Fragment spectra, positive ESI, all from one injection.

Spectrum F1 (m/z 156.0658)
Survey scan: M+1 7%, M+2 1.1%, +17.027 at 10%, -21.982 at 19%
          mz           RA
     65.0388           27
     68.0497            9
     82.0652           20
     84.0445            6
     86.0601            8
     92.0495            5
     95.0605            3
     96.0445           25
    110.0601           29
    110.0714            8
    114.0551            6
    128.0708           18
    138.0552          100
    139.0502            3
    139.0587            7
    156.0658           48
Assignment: The ion is C7H10NO3+. Retention 9.3 min. CE 53.
Peak formulas, by exact mass: 156.0658 = C7H10NO3+ (precursor); 138.0552 = C7H8NO2+; 128.0708 = C6H10NO2+; 114.0551 = C5H8NO2+; 110.0601 = C6H8NO+; 96.0445 = C5H6NO+; 92.0495 = C6H6N+; 86.0601 = C4H8NO+; 84.0445 = C4H6NO+; 82.0652 = C5H8N+; 68.0497 = C4H6N+; 65.0388 = C5H5+

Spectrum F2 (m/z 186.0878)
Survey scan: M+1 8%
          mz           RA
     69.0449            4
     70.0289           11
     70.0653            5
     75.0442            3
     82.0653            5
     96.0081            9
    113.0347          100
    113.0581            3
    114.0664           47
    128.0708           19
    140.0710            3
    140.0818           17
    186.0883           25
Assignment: C7H12N3O3+; most likely C7H11N3O3 as [M+H]+. No structure assigned. Retention 9.5 min. CE 53.
Peak formulas, by exact mass: 186.0883 = C7H12N3O3+ (precursor); 140.0818 = C6H10N3O+; 128.0708 = C6H10NO2+; 114.0664 = C4H8N3O+; 113.0347 = C4H5N2O2+; 96.0081 = C4H2NO2+; 82.0653 = C5H8N+; 70.0653 = C4H8N+; 70.0289 = C3H4NO+

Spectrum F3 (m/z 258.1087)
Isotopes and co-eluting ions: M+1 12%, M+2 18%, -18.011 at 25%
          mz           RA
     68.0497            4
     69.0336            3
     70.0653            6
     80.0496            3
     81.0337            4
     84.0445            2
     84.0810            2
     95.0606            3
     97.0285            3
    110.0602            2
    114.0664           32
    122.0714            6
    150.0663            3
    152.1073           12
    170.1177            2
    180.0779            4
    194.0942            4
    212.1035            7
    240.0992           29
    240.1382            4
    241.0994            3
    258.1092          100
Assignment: Best ion formula, uncertain: C10H16N3O5+. Retention 9.5 min. CE 53.
Peak formulas, by exact mass: 258.1092 = C10H16N3O5+ (precursor); 240.0992 = C10H14N3O4+; 212.1035 = C9H14N3O3+; 180.0779 = C8H10N3O2+; 170.1177 = C9H16NO2+; 152.1073 = C9H14NO+; 150.0663 = C7H8N3O+; 122.0714 = C6H8N3+; 114.0664 = C4H8N3O+; 110.0602 = C6H8NO+; 97.0285 = C5H5O2+; 95.0606 = C5H7N2+; 84.0810 = C5H10N+; 84.0445 = C4H6NO+; 81.0337 = C5H5O+; 80.0496 = C5H6N+; 70.0653 = C4H8N+; 69.0336 = C4H5O+; 68.0497 = C4H6N+

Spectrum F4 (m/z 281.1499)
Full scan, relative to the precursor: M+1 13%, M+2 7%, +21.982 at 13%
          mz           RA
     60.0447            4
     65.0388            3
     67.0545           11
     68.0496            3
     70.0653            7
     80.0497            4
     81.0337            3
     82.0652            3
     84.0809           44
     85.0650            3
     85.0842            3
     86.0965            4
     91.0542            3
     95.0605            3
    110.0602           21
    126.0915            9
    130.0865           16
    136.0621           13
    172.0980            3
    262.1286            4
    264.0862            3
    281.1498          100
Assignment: C14H21N2O4+; most likely C14H20N2O4 as [M+H]+. No structure assigned. Retention 9.5 min. CE 53.
Candidates for C14H20N2O4 [M+H]+, with the chance of each: CC(=O)NC(CCCCNc1ccc(O)cc1)C(=O)O (in silico) 0.11; other 0.89
Peak formulas, by exact mass: 281.1498 = C14H21N2O4+ (precursor); 172.0980 = C8H14NO3+; 130.0865 = C6H12NO2+; 126.0915 = C7H12NO+; 110.0602 = C6H8NO+; 95.0605 = C5H7N2+; 91.0542 = C7H7+; 86.0965 = C5H12N+; 85.0650 = C5H9O+; 84.0809 = C5H10N+; 82.0652 = C5H8N+; 81.0337 = C5H5O+; 80.0497 = C5H6N+; 70.0653 = C4H8N+; 68.0496 = C4H6N+; 67.0545 = C5H7+; 65.0388 = C5H5+; 60.0447 = C2H6NO+

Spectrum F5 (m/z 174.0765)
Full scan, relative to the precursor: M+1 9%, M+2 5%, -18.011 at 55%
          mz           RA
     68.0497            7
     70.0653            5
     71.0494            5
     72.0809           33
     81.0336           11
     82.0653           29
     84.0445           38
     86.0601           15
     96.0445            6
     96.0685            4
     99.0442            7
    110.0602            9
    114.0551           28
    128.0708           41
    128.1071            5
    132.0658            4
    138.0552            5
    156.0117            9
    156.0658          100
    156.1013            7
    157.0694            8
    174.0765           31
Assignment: The ion is C7H12NO4+. Retention 9.3 min. CE 53.
Candidates, with the chance of each: 2-(ethenylamino)pentanedioic acid, C=CNC(CCC(=O)O)C(=O)O as [M+H]+ 0.06; 2-(1-hydroxyethylamino)pentanedioic acid, CC(O)NC(CCC(=O)O)C(=O)O as [M+H-H2O]+ 0.04; other 0.90
Peak formulas, by exact mass: 174.0765 = C7H12NO4+ (precursor); 156.0658 = C7H10NO3+; 138.0552 = C7H8NO2+; 128.0708 = C6H10NO2+; 114.0551 = C5H8NO2+; 110.0602 = C6H8NO+; 99.0442 = C5H7O2+; 96.0445 = C5H6NO+; 86.0601 = C4H8NO+; 84.0445 = C4H6NO+; 82.0653 = C5H8N+; 81.0336 = C5H5O+; 72.0809 = C4H10N+; 71.0494 = C4H7O+; 70.0653 = C4H8N+; 68.0497 = C4H6N+

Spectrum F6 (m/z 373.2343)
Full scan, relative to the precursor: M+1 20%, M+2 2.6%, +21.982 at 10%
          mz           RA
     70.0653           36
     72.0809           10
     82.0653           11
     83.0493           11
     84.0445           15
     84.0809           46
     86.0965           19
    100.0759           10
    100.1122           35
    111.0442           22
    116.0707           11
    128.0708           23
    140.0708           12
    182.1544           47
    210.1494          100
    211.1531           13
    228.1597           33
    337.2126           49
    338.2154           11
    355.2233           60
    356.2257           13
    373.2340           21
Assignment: C18H33N2O6+; most likely C18H32N2O6 as [M+H]+. No structure assigned. Retention 9.4 min. CE 53.
Candidates for C18H32N2O6 [M+H]+, with the chance of each: O=C(O)CCCCC(=O)NCCCCCCNC(=O)CCCCC(=O)O 0.26; other 0.74
Peak formulas, by exact mass: 373.2340 = C18H33N2O6+ (precursor); 355.2233 = C18H31N2O5+; 337.2126 = C18H29N2O4+; 228.1597 = C12H22NO3+; 210.1494 = C12H20NO2+; 182.1544 = C11H20NO+; 140.0708 = C7H10NO2+; 128.0708 = C6H10NO2+; 116.0707 = C5H10NO2+; 111.0442 = C6H7O2+; 100.1122 = C6H14N+; 100.0759 = C5H10NO+; 86.0965 = C5H12N+; 84.0809 = C5H10N+; 84.0445 = C4H6NO+; 83.0493 = C5H7O+; 82.0653 = C5H8N+; 72.0809 = C4H10N+; 70.0653 = C4H8N+

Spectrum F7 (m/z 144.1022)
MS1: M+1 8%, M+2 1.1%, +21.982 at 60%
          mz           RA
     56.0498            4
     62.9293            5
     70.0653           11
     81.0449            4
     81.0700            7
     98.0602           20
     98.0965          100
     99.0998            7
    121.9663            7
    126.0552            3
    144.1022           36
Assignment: The ion is C7H14NO2+. Class: Carboxylic acids and derivatives. Retention 9.5 min. CE 53.
Peak formulas, by exact mass: 144.1022 = C7H14NO2+ (precursor); 98.0965 = C6H12N+; 98.0602 = C5H8NO+; 81.0700 = C6H9+; 70.0653 = C4H8N+

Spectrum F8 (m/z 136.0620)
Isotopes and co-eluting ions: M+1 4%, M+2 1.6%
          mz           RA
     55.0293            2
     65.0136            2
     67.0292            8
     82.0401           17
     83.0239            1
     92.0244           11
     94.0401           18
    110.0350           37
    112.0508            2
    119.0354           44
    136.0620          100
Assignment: The ion is C5H6N5+. Class: Imidazopyrimidines. Retention 9.2 min. CE 53.
Peak formulas, by exact mass: 136.0620 = C5H6N5+ (precursor); 119.0354 = C5H3N4+; 94.0401 = C4H4N3+; 92.0244 = C4H2N3+; 82.0401 = C3H4N3+; 67.0292 = C3H3N2+

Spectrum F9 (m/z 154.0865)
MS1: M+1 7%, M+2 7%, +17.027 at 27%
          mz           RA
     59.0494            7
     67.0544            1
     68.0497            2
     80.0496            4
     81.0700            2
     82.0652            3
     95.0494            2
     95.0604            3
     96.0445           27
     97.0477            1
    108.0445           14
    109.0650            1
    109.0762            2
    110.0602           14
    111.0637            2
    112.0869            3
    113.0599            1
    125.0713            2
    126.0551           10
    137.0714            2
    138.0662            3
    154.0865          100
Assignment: The ion is C8H12NO2+. Retention 9.3 min. CE 53.
Peak formulas, by exact mass: 154.0865 = C8H12NO2+ (precursor); 126.0551 = C6H8NO2+; 113.0599 = C6H9O2+; 110.0602 = C6H8NO+; 109.0650 = C7H9O+; 108.0445 = C6H6NO+; 96.0445 = C5H6NO+; 95.0494 = C6H7O+; 82.0652 = C5H8N+; 81.0700 = C6H9+; 80.0496 = C5H6N+; 68.0497 = C4H6N+; 67.0544 = C5H7+; 59.0494 = C3H7O+

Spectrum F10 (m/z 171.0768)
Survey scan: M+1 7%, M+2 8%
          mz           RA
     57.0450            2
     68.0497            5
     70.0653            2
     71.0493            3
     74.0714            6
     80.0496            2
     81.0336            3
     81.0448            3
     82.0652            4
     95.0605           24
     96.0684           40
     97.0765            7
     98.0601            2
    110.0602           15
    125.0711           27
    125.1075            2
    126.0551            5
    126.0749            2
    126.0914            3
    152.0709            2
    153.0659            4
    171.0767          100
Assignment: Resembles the [M+H]+ spectrum of 1-Methyl-L-histidine (Cn1cnc(CC(N)C(=O)O)c1, m/z 170.0924); the precursor differs by +O -HN. 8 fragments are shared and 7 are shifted. Ion C7H11N2O3+, neutral C7H10N2O3. The formula is firmer than the structure. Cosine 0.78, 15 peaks. Retention 9.3 min. CE 53.
Peak formulas, by exact mass: 171.0767 = C7H11N2O3+ (precursor); 153.0659 = C7H9N2O2+; 126.0551 = C6H8NO2+; 125.0711 = C6H9N2O+; 110.0602 = C6H8NO+; 98.0601 = C5H8NO+; 97.0765 = C5H9N2+; 95.0605 = C5H7N2+; 82.0652 = C5H8N+; 81.0448 = C4H5N2+; 81.0336 = C5H5O+; 80.0496 = C5H6N+; 71.0493 = C4H7O+; 70.0653 = C4H8N+; 68.0497 = C4H6N+

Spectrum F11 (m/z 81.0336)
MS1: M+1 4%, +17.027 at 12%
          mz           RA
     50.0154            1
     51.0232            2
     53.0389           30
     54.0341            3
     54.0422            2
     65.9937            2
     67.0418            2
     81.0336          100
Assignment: The ion is C5H5O+. Possibly formed in the source. Retention 9.3 min. CE 53.
Peak formulas, by exact mass: 81.0336 = C5H5O+ (precursor); 53.0389 = C4H5+; 51.0232 = C4H3+

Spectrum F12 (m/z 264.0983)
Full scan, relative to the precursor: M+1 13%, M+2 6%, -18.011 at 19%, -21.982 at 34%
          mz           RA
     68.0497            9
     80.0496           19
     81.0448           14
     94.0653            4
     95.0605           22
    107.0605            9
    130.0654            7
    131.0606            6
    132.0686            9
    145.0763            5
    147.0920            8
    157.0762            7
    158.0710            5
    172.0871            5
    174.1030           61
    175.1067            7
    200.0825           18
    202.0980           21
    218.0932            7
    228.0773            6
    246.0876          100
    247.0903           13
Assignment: C12H14N3O4+; most likely C12H13N3O4 as [M+H]+. No structure assigned. Retention 9.1 min. CE 53.
Candidates for C12H13N3O4 [M+H]+, with the chance of each: O=Cc1ccc(CO)n1C(Cc1cnc[nH]1)C(=O)O (in silico) 0.15; other 0.85
Peak formulas, by exact mass: 246.0876 = C12H12N3O3+; 228.0773 = C12H10N3O2+; 218.0932 = C11H12N3O2+; 202.0980 = C11H12N3O+; 200.0825 = C11H10N3O+; 174.1030 = C10H12N3+; 172.0871 = C10H10N3+; 158.0710 = C9H8N3+; 157.0762 = C10H9N2+; 147.0920 = C9H11N2+; 145.0763 = C9H9N2+; 131.0606 = C8H7N2+; 130.0654 = C9H8N+; 107.0605 = C6H7N2+; 95.0605 = C5H7N2+; 94.0653 = C6H8N+; 81.0448 = C4H5N2+; 80.0496 = C5H6N+; 68.0497 = C4H6N+

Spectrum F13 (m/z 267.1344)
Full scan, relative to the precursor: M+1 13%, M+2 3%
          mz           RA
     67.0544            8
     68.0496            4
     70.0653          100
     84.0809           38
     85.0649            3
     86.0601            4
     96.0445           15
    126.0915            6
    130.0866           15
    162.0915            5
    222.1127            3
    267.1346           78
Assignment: C13H19N2O4+; most likely C13H18N2O4 as [M+H]+. No structure assigned. Retention 9.4 min. CE 53.
Peak formulas, by exact mass: 267.1346 = C13H19N2O4+ (precursor); 162.0915 = C10H12NO+; 130.0866 = C6H12NO2+; 126.0915 = C7H12NO+; 96.0445 = C5H6NO+; 84.0809 = C5H10N+; 70.0653 = C4H8N+; 67.0544 = C5H7+

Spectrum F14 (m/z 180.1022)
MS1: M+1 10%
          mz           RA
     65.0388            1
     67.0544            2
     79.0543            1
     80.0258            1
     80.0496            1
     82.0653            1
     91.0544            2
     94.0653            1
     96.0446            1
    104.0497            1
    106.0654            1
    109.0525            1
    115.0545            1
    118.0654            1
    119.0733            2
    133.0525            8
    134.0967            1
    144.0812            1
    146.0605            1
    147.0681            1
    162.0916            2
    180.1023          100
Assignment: The ion is C10H14NO2+. Retention 9.2 min. CE 53.
Peak formulas, by exact mass: 180.1023 = C10H14NO2+ (precursor); 162.0916 = C10H12NO+; 147.0681 = C9H9NO+•; 146.0605 = C9H8NO+; 144.0812 = C10H10N+; 134.0967 = C9H12N+; 133.0525 = C8H7NO+•; 119.0733 = C8H9N+•; 118.0654 = C8H8N+; 115.0545 = C9H7+; 109.0525 = C6H7NO+•; 106.0654 = C7H8N+; 104.0497 = C7H6N+; 96.0446 = C5H6NO+; 94.0653 = C6H8N+; 91.0544 = C7H7+; 82.0653 = C5H8N+; 80.0496 = C5H6N+; 79.0543 = C6H7+; 67.0544 = C5H7+; 65.0388 = C5H5+

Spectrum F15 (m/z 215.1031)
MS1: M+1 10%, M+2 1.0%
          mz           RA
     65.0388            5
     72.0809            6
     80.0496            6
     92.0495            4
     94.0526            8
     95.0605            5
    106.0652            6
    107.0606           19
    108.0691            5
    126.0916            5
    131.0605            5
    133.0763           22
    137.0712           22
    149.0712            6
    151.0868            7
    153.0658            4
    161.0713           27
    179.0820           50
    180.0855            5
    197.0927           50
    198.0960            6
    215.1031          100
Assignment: C9H15N2O4+; most likely C9H14N2O4 as [M+H]+. No structure assigned. Retention 9.4 min. CE 53.
Peak formulas, by exact mass: 215.1031 = C9H15N2O4+ (precursor); 197.0927 = C9H13N2O3+; 179.0820 = C9H11N2O2+; 161.0713 = C9H9N2O+; 153.0658 = C7H9N2O2+; 151.0868 = C8H11N2O+; 149.0712 = C8H9N2O+; 137.0712 = C7H9N2O+; 133.0763 = C8H9N2+; 131.0605 = C8H7N2+; 126.0916 = C7H12NO+; 107.0606 = C6H7N2+; 106.0652 = C7H8N+; 95.0605 = C5H7N2+; 94.0526 = C5H6N2+•; 92.0495 = C6H6N+; 80.0496 = C5H6N+; 72.0809 = C4H10N+; 65.0388 = C5H5+

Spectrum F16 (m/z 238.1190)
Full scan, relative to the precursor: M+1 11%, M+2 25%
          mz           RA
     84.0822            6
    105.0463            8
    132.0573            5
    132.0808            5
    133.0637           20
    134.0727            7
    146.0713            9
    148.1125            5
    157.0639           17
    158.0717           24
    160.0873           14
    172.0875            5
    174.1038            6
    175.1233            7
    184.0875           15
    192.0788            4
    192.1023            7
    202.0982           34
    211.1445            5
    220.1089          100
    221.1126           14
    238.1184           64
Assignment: Best ion formula, uncertain: C11H16N3O3+. Retention 9.2 min. CE 53.
Peak formulas, by exact mass: 238.1184 = C11H16N3O3+ (precursor); 220.1089 = C11H14N3O2+; 202.0982 = C11H12N3O+; 184.0875 = C11H10N3+; 174.1038 = C10H12N3+; 172.0875 = C10H10N3+; 160.0873 = C9H10N3+; 158.0717 = C9H8N3+; 157.0639 = C9H7N3+•; 148.1125 = C10H14N+; 146.0713 = C8H8N3+; 133.0637 = C7H7N3+•; 132.0808 = C9H10N+

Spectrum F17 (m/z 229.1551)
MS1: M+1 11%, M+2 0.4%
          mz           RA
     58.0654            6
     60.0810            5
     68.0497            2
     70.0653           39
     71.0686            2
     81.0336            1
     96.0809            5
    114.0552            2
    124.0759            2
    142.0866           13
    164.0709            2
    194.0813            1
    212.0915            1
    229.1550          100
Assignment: The ion is C11H21N2O3+. Retention 9.5 min. CE 53.
Candidates for C11H20N2O3 [M]+, with the chance of each: Tmap, CC(C(=O)N1CCCC1C(=O)[O-])[N+](C)(C)C 0.30; other 0.70
Peak formulas, by exact mass: 229.1550 = C11H21N2O3+ (precursor); 142.0866 = C7H12NO2+; 124.0759 = C7H10NO+; 114.0552 = C5H8NO2+; 96.0809 = C6H10N+; 70.0653 = C4H8N+; 68.0497 = C4H6N+; 60.0810 = C3H10N+; 58.0654 = C3H8N+

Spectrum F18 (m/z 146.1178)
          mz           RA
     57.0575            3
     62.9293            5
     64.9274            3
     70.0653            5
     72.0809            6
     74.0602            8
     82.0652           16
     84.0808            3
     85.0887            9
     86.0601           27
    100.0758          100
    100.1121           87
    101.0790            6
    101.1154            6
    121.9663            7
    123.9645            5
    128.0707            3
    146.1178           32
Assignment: The ion is C7H16NO2+. Retention 9.2 min. CE 53.
Peak formulas, by exact mass: 146.1178 = C7H16NO2+ (precursor); 100.1121 = C6H14N+; 100.0758 = C5H10NO+; 86.0601 = C4H8NO+; 82.0652 = C5H8N+; 74.0602 = C3H8NO+; 72.0809 = C4H10N+; 70.0653 = C4H8N+

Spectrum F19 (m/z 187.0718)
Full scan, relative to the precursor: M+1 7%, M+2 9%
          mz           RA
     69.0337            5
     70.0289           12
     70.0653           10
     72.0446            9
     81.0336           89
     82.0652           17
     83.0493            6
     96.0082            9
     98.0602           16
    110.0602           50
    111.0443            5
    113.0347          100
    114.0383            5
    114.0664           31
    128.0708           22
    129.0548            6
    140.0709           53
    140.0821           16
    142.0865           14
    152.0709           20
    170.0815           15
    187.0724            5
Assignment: C7H11N2O4+; most likely C7H10N2O4 as [M+H]+. No structure assigned. Retention 9.4 min. CE 53.
Candidates for C7H10N2O4 [M+H]+, with the chance of each: 1-(2-hydroxyethoxymethyl)pyrimidine-2,4-dione, O=c1ccn(COCCO)c(=O)[nH]1 0.16; 1-(2,3-dihydroxypropyl)pyrimidine-2,4-dione, O=c1ccn(CC(O)CO)c(=O)[nH]1 0.03; other 0.81
Peak formulas, by exact mass: 187.0724 = C7H11N2O4+ (precursor); 129.0548 = C6H9O3+; 128.0708 = C6H10NO2+; 113.0347 = C4H5N2O2+; 111.0443 = C6H7O2+; 110.0602 = C6H8NO+; 98.0602 = C5H8NO+; 96.0082 = C4H2NO2+; 83.0493 = C5H7O+; 82.0652 = C5H8N+; 81.0336 = C5H5O+; 72.0446 = C3H6NO+; 70.0653 = C4H8N+; 70.0289 = C3H4NO+; 69.0337 = C4H5O+

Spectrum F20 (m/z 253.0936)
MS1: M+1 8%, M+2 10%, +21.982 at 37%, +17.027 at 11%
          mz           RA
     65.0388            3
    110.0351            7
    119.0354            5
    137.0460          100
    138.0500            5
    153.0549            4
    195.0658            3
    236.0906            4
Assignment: Formula C10H12N4O4, ion [M+H]+. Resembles Deoxyinosine (OCC1OC(n2cnc3c(O)ncnc32)CC1O) but not peak for peak; possibly an isomer. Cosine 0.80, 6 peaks. Retention 9.4 min. CE 53.
Peak formulas, by exact mass: 137.0460 = C5H5N4O+; 119.0354 = C5H3N4+; 110.0351 = C4H4N3O+

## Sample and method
Organism listed for the study: Mus musculus
MS platform: Thermo Q Exactive Orbitrap
Sample: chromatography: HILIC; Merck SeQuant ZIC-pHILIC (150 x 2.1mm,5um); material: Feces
Project: Human to mouse microbiota transfer model demonstrates disease-modifying effects of the short-chain fatty acid biotherapy modified microbiota
